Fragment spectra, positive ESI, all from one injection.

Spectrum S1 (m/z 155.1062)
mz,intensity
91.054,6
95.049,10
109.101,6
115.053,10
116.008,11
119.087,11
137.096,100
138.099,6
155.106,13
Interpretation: Likely formula C9H14O2 ([M+H]+, ion C9H15O2+). Retention 159 s.
Peak assignments: m/z 155.106 precursor; m/z 137.096 C9H13O+; m/z 109.101 C8H13+; m/z 95.049 C6H7O+; m/z 91.054 C7H7+

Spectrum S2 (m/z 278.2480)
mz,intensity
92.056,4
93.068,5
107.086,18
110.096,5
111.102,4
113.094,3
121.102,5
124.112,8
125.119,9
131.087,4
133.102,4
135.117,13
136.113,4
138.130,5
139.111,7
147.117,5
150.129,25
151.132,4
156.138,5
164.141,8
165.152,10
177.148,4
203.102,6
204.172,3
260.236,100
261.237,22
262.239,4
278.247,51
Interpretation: Likely formula C18H31NO ([M+H]+, ion C18H32NO+). Retention 193 s.
Possible structures for C18H31NO [M+H]+ (probability): Lepadin B, CCCCC=CC=CC1CCCC2NC(C)C(O)CC12, p=0.39; none of these, p=0.61
Peak assignments: m/z 278.247 precursor; m/z 260.236 C18H30N+; m/z 156.138 C9H18NO+; m/z 150.129 C10H16N+; m/z 147.117 C11H15+; m/z 139.111 C9H15O+; m/z 135.117 C10H15+; m/z 133.102 C10H13+; m/z 124.112 C8H14N+; m/z 121.102 C9H13+; m/z 110.096 C7H12N+; m/z 107.086 C8H11+

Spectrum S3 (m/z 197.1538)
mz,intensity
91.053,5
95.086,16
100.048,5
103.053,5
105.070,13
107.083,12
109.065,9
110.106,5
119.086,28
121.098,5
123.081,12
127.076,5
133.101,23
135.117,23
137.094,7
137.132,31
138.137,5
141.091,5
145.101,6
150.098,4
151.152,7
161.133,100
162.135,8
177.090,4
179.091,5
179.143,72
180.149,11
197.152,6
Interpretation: Composition C12H21O2+; not identified further. Retention 233 s.
Peak assignments: m/z 197.152 precursor; m/z 179.143 C12H19O+; m/z 161.133 C12H17+; m/z 145.101 C11H13+; m/z 141.091 C8H13O2+; m/z 137.132 C10H17+; m/z 135.117 C10H15+; m/z 133.101 C10H13+; m/z 127.076 C7H11O2+; m/z 123.081 C8H11O+; m/z 119.086 C9H11+; m/z 109.065 C7H9O+; m/z 105.070 C8H9+; m/z 95.086 C7H11+

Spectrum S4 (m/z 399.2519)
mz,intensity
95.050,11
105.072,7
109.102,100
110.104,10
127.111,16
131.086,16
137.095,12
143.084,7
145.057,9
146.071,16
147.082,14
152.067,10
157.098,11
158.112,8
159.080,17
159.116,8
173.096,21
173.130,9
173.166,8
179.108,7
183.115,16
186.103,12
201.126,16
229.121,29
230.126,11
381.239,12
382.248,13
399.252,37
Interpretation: Likely formula C25H34O4 ([M+H]+, ion C25H35O4+). Class: Prenol lipids. Retention 255 s.
Possible structures for C25H34O4 [M+H]+ (probability): Apo-12a(2)-fucoxanthinal, CC(C=O)=CC=CC=C(C)C=CC=C(C)C(=O)CC12OC1(C)CC(O)CC2(C)C, p=0.30; CC(C=O)=CC=CC=C(C)C=CC=C(C)C(O)=CC(=O)C1(C)CC(O)CC1(C)C, p=0.17; none of these, p=0.53
Peak assignments: m/z 399.252 precursor; m/z 382.248 C25H34O3+•; m/z 229.121 C15H17O2+; m/z 186.103 C13H14O+•; m/z 173.096 C12H13O+; m/z 159.116 C12H15+; m/z 159.080 C11H11O+; m/z 137.095 C9H13O+; m/z 131.086 C10H11+; m/z 127.111 C8H15O+; m/z 109.102 C8H13+; m/z 95.050 C6H7O+

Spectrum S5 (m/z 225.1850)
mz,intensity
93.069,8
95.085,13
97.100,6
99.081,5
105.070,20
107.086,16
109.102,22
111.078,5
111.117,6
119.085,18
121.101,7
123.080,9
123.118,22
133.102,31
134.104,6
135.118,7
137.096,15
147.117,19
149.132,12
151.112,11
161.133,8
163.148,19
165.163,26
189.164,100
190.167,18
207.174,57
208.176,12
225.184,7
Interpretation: Level 3: related to the [M+H-H2O]+ ion of 3-hydroxylauric acid, CCCCCCCCCC(O)CC(=O)O, with +C2H2 (+26.0157 Da). That gives C14H25O2+. Probably C2H2 more (two carbons and a double bond); the site is not known. Treat the relationship as a lead only. Retention 322 s.
Peak assignments: m/z 225.184 precursor; m/z 207.174 C14H23O+; m/z 189.164 C14H21+; m/z 165.163 C12H21+; m/z 163.148 C12H19+; m/z 161.133 C12H17+; m/z 151.112 C10H15O+; m/z 149.132 C11H17+; m/z 147.117 C11H15+; m/z 137.096 C9H13O+; m/z 123.118 C9H15+; m/z 123.080 C8H11O+; m/z 121.101 C9H13+; m/z 119.085 C9H11+; m/z 111.117 C8H15+; m/z 109.102 C8H13+; m/z 107.086 C8H11+; m/z 105.070 C8H9+; m/z 99.081 C6H11O+; m/z 97.100 C7H13+; m/z 95.085 C7H11+; m/z 93.069 C7H9+

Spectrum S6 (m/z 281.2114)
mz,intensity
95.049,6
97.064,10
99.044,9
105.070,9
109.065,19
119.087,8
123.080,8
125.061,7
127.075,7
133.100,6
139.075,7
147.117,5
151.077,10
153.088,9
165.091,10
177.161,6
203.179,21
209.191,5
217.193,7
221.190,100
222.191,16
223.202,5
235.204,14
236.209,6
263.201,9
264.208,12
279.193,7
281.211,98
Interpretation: Composition C17H29O3+; not identified further. Retention 332 s.
Peak assignments: m/z 281.211 precursor; m/z 264.208 C17H28O2+•; m/z 263.201 C17H27O2+; m/z 235.204 C16H27O+; m/z 221.190 C15H25O+; m/z 209.191 C14H25O+; m/z 203.179 C15H23+; m/z 165.091 C10H13O2+; m/z 147.117 C11H15+; m/z 139.075 C8H11O2+; m/z 133.100 C10H13+; m/z 127.075 C7H11O2+; m/z 123.080 C8H11O+; m/z 119.087 C9H11+; m/z 109.065 C7H9O+; m/z 105.070 C8H9+; m/z 99.044 C5H7O2+; m/z 97.064 C6H9O+; m/z 95.049 C6H7O+

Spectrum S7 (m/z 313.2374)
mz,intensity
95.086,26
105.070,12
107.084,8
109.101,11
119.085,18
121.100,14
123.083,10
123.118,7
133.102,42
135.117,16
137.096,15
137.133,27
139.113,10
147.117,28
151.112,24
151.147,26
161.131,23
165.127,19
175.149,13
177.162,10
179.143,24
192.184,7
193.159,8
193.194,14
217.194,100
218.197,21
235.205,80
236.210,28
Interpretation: Level 3: related to *OC(CCC)CC(=O)O with * = one 14:1 acyl chain, with -C2H4 (-28.0313 Da). Ion C18H33O4+, neutral C18H32O4. The link is tentative. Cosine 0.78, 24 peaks. Retention 414 s.
Peak assignments: m/z 235.205 C16H27O+; m/z 217.194 C16H25+; m/z 193.194 C14H25+; m/z 193.159 C13H21O+; m/z 179.143 C12H19O+; m/z 165.127 C11H17O+; m/z 151.112 C10H15O+; m/z 147.117 C11H15+; m/z 137.133 C10H17+; m/z 137.096 C9H13O+; m/z 135.117 C10H15+; m/z 133.102 C10H13+; m/z 123.118 C9H15+; m/z 121.100 C9H13+; m/z 119.085 C9H11+

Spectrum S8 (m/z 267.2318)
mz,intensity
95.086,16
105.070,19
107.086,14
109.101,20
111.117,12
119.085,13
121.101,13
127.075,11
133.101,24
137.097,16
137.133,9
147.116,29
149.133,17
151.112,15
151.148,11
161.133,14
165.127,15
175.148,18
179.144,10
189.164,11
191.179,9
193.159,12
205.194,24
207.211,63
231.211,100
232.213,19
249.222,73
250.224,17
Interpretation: Composition C17H31O2+; not identified further. Retention 433 s.
Possible structures for C17H30O2 [M+H]+ (probability): 5-[(E)-tridec-4-enyl]oxolan-2-one, CCCCCCCCC=CCCCC1CCC(=O)O1, p=0.29; none of these, p=0.71
Peak assignments: m/z 249.222 C17H29O+; m/z 231.211 C17H27+; m/z 207.211 C15H27+; m/z 205.194 C15H25+; m/z 193.159 C13H21O+; m/z 191.179 C14H23+; m/z 189.164 C14H21+; m/z 179.144 C12H19O+; m/z 165.127 C11H17O+; m/z 151.148 C11H19+; m/z 151.112 C10H15O+; m/z 149.133 C11H17+; m/z 137.133 C10H17+; m/z 137.097 C9H13O+; m/z 133.101 C10H13+; m/z 127.075 C7H11O2+; m/z 121.101 C9H13+; m/z 119.085 C9H11+; m/z 111.117 C8H15+; m/z 109.101 C8H13+; m/z 107.086 C8H11+; m/z 105.070 C8H9+; m/z 95.086 C7H11+

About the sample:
Sample origin: Cyanobacteria
Acquired on: maXis
Project: Cyanobacteria Plate 32 33 34
